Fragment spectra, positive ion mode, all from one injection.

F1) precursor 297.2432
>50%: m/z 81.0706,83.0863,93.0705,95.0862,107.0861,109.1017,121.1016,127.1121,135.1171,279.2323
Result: Ion formula C18H33O3+; adduct and structure open. (p = 1.00). Observed at 5.0 min.

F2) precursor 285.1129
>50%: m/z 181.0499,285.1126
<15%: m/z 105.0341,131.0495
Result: Peaks explained: 181.0499 C9H9O4+, 131.0495 C9H7O+, 105.0341 C7H5O+. Ion C17H17O4+, likely [M+H]+ of C17H16O4; structure open. Likely class: Flavonoids. (p = 0.97). Observed at 5.1 min.

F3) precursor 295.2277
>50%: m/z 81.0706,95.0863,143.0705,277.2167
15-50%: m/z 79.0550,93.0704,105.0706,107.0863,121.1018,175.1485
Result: Ion formula C18H31O3+; adduct and structure open. (p = 1.00). Observed at 5.1 min.

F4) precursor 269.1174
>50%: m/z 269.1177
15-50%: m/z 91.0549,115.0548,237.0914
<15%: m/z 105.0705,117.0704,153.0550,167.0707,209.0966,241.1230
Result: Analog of Obtusaquinone (COC1=CC(=O)C(O)=CC1=CC=Cc1ccccc1); mass difference +14.0157, +CH2. Formula C17H16O3, [M+H]+. The link is tentative. Observed at 5.2 min.

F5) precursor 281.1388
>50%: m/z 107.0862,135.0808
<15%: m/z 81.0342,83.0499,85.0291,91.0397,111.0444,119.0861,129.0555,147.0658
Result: Ion formula C15H21O5+; adduct and structure open. (p = 0.99). Observed at 5.3 min.
Ranked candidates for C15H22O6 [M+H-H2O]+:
9% Cc1ccc(C2OC(CO)C(O)C(C(O)CO)O2)cc1C
5% Cc1ccc(C2OCC(O)C(C(O)C(O)CO)O2)c(C)c1
86% none of these

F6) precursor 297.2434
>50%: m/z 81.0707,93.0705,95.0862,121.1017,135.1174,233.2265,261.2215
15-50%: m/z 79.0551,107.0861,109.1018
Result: Ion formula C18H33O3+; adduct and structure open. (p = 1.00). Observed at 5.5 min.

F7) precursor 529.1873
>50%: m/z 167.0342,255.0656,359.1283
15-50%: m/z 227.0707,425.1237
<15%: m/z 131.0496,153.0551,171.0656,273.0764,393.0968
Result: Ion C31H29O8+, likely [M+H]+ of C31H28O8; structure open. (p = 0.96). Observed at 5.6 min.

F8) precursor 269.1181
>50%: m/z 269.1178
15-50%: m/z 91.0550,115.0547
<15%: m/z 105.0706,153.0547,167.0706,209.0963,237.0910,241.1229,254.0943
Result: Ion formula C17H17O3+; adduct and structure open. (p = 1.00). Observed at 5.8 min.

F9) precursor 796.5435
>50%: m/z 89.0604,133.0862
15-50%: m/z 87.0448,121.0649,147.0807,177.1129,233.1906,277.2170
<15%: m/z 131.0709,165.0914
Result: Assigned ions: 133.0862 C6H13O3+, 89.0604 C4H9O2+. Ion C40H78NO14+, likely [M+NH4]+ of C40H74O14; structure open. (p = 0.95). Observed at 6.1 min.
Ranked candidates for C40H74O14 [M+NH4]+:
48% Triton X-100.13, CC(C)(C)CC(C)(C)c1ccc(OCCOCCOCCOCCOCCOCCOCCOCCOCCOCCOCCOCCOCCO)cc1
15% CCCCCCCCc1ccc(OCCOCCOCCOCCOCCOCCOCCOCCOCCOCCOCCOCCOCCO)cc1
37% none of these

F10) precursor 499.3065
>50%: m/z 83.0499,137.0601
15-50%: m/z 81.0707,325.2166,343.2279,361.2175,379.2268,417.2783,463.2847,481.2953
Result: Ion formula C30H43O6+; adduct and structure open. (p = 0.97). Observed at 6.1 min.

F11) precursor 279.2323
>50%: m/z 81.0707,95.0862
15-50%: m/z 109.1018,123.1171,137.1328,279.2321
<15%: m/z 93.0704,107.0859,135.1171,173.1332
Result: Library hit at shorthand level: FA 18:3 | C18H30O2 | [M+H]+. Double-bond position and branching are not determined. Observed at 6.1 min.

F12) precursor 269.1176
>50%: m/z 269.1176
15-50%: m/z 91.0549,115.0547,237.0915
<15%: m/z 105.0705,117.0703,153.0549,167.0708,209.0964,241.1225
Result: Ion formula C17H17O3+; adduct and structure open. (p = 1.00). Observed at 6.1 min.

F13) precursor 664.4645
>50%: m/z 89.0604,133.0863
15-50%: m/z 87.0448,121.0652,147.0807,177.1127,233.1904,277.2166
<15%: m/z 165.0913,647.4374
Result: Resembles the [M+NH4]+ spectrum of Nonoxynol-9 (CCCCCCCCCc1ccc(OCCOCCOCCOCCOCCOCCOCCOCCOCCO)cc1, m/z 634.4525); the precursor differs by +CH2O. So [M+NH4]+ of C34H62O11. Treat the relationship as a lead only. Observed at 6.1 min.

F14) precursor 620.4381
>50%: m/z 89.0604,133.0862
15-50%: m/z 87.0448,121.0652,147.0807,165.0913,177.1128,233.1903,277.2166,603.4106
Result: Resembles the [M+NH4]+ spectrum of Nonoxynol-9 (CCCCCCCCCc1ccc(OCCOCCOCCOCCOCCOCCOCCOCCOCCO)cc1, m/z 634.4525); the precursor differs by -CH2. Formula C32H58O10, [M+NH4]+. Reads as one CH2 fewer (demethylated form or lower homolog). Treat the relationship as a lead only. Observed at 6.2 min.

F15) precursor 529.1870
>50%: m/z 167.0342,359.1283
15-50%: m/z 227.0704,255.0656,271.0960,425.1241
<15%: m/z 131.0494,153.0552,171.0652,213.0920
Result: Fragment formulas: 425.1241 C23H21O8+, 359.1283 C23H19O4+, 255.0656 C15H11O4+, 167.0342 C8H7O4+. Ion C31H29O8+, likely [M+H]+ of C31H28O8; structure open. (p = 0.95). Observed at 6.2 min.

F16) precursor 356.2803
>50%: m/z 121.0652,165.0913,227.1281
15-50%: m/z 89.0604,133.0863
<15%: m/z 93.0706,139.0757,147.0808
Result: Ion formula C20H38NO4+; adduct and structure open. Likely class: Benzene and substituted derivatives. (p = 1.00). Observed at 6.3 min.

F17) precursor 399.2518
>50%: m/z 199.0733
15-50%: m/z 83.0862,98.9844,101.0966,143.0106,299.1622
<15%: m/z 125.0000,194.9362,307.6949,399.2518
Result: [M+H]+ of C18H39O7P. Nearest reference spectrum Tri(butoxyethyl)phosphate, CCCCOCCOP(=O)(OCCOCCCC)OCCOCCCC; the fit is partial, so an isomer is as likely. Observed at 6.4 min.

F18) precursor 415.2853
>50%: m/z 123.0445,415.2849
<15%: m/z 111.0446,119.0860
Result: Ion formula C26H39O4+; adduct and structure open. (p = 1.00). Observed at 6.4 min.

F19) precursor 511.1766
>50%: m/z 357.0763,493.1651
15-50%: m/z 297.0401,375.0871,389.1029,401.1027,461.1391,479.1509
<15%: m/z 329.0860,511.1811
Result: Fragment formulas: 493.1651 C31H25O6+, 461.1391 C30H21O5+, 401.1027 C24H17O6+, 389.1029 C23H17O6+, 357.0763 C22H13O5+, 297.0401 C16H9O6+. Ion C31H27O7+, likely [M+H]+ of C31H26O7; structure open. (p = 0.92). Observed at 6.7 min.

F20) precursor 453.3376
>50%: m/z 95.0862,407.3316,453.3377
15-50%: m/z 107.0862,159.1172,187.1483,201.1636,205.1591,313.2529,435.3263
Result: Assigned ions: 407.3316 C29H43O+, 205.1591 C14H21O+, 107.0862 C8H11+, 95.0862 C7H11+. Ion formula C30H45O3+; adduct and structure open. (p = 1.00). Observed at 6.9 min.

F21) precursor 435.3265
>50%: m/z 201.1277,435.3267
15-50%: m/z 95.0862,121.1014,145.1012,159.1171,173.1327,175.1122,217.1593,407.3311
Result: Fragment formulas: 201.1277 C14H17O+, 175.1122 C12H15O+. Ion formula C30H43O2+; adduct and structure open. (p = 0.98) May be an in-source fragment of F20. Observed at 6.9 min.

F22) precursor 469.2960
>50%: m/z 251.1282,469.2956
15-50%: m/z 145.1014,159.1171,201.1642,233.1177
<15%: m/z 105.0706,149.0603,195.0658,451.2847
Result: Ion formula C29H41O5+; adduct and structure open. (p = 0.92). Observed at 7.1 min.

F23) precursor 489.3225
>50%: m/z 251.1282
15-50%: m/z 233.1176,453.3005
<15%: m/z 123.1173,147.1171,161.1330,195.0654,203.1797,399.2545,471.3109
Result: Ion formula C29H45O6+; adduct and structure open. (p = 0.99). Observed at 7.1 min.

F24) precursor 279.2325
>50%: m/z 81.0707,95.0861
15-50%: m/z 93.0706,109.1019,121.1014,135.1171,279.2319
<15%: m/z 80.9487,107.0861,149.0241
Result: Main product ions: 135.1171 C10H15+, 109.1019 C8H13+, 95.0861 C7H11+, 81.0707 C6H9+. [M+H]+ of C18H30O2. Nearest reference: FA 18:3; the fit is partial. Double-bond position and branching are not determined. Observed at 7.1 min.

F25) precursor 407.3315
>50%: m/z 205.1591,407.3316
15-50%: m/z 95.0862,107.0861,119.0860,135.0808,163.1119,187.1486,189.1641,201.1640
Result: Main product ions: 205.1591 C14H21O+, 95.0862 C7H11+. Ion formula C29H43O+; adduct and structure open. (p = 0.97). Observed at 7.1 min.

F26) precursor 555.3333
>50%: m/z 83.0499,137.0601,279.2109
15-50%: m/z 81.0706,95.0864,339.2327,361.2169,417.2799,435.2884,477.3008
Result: Ion formula probably C33H47O7+. (p = 0.76). Observed at 7.8 min.

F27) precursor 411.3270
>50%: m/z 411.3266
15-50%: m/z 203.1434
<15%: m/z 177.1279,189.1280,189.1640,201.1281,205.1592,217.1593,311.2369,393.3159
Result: Ion formula C28H43O2+; adduct and structure open. (p = 0.99). Observed at 7.8 min.

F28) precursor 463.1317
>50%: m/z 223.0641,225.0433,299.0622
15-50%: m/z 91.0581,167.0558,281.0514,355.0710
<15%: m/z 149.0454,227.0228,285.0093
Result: Level 2: C23H25F3N2O5S | [M+H-2H2O]+ | S(=O)(=O)(c1cccc2c1CC(C(=O)O)C2)N1C(C)CN(c2ccc(OC(F)(F)F)cc2)CC1C. Observed at 7.8 min.

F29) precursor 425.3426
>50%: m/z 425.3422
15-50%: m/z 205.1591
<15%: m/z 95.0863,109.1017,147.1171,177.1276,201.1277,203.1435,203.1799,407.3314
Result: Ion C29H45O2+, likely [M+H]+ of C29H44O2; structure open. (p = 0.76). Observed at 8.4 min.

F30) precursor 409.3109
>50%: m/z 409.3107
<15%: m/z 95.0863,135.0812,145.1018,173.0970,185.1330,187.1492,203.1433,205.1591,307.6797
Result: Peaks explained: 205.1591 C14H21O+, 203.1433 C14H19O+, 185.1330 C14H17+. Ion formula C28H41O2+; adduct and structure open. (p = 0.98). Observed at 8.4 min.

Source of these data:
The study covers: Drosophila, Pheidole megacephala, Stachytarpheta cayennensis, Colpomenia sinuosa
Instrument: Q Exactive
Extract: methanol-water (7:3)
Method: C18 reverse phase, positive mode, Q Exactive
Latitude and longitude as deposited: 21.62 N, 158.01 W
Dataset: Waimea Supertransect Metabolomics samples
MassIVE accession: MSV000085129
